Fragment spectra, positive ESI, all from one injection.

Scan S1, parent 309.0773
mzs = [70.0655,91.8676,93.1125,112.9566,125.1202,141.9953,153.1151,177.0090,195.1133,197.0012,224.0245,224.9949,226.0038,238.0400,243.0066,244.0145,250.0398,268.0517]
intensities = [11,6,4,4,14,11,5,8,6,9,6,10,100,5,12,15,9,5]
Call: Not annotated. RT 1.5 min.

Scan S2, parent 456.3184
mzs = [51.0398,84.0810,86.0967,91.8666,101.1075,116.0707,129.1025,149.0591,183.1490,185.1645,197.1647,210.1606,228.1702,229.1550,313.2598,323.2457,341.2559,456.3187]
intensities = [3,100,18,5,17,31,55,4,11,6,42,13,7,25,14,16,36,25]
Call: Likely formula C22H41N5O5 ([M+H]+, ion C22H42N5O5+). RT 1.6 min.
Ranked candidates for C22H41N5O5 [M+H]+: 0.09 CC(C)CC(NC(=O)C(NC(=O)C(N)CCCCN)C(C)C)C(=O)N1CCCC1C(=O)O (in silico); 0.03 CCC(C)C(NC(=O)C(NC(=O)C(N)CCCCN)C(C)C)C(=O)N1CCCC1C(=O)O (in silico); 0.88 something else
Peak assignments: 84.0810 C5H10N+; 86.0967 C5H12N+; 101.1075 C5H13N2+; 116.0707 C5H10NO2+; 129.1025 C6H13N2O+; 183.1490 C10H19N2O+; 185.1645 C10H21N2O+; 197.1647 C11H21N2O+; 210.1606 C11H20N3O+; 228.1702 C11H22N3O2+; 229.1550 C11H21N2O3+; 313.2598 C16H33N4O2+ (loss of C6H9NO3); 323.2457 C19H33NO3+•; 341.2559 C17H33N4O3+ (loss of C5H9NO2); 456.3187 C22H42N5O5+ precursor

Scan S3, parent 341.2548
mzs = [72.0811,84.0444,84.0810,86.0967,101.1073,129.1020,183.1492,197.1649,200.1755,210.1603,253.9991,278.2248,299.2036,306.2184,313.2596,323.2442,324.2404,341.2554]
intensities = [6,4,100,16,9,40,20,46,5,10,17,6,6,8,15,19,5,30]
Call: The ion is C17H33N4O3+. Class: Carboxylic acids and derivatives. RT 1.6 min.
Peak assignments: 72.0811 C4H10N+; 84.0444 C4H6NO+; 84.0810 C5H10N+; 86.0967 C5H12N+; 101.1073 C5H13N2+; 129.1020 C6H13N2O+; 183.1492 C10H19N2O+ (loss of C7H14N2O2); 197.1649 C11H21N2O+ (loss of C6H12N2O2); 200.1755 C10H22N3O+ (loss of C7H11NO2); 210.1603 C11H20N3O+ (loss of C6H13NO2); 306.2184 C17H28N3O2+ (loss of H2O + NH3); 313.2596 C16H33N4O2+ (loss of CO); 323.2442 C17H31N4O2+ (loss of H2O); 341.2554 C17H33N4O3+ precursor

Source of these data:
Organism: Pseudomonas psychrophila
Mass spectrometer: Q Exactive
Preparation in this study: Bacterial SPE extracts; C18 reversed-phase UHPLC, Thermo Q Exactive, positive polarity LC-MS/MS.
Method: C18 RP, positive, Q Exactive
Dataset: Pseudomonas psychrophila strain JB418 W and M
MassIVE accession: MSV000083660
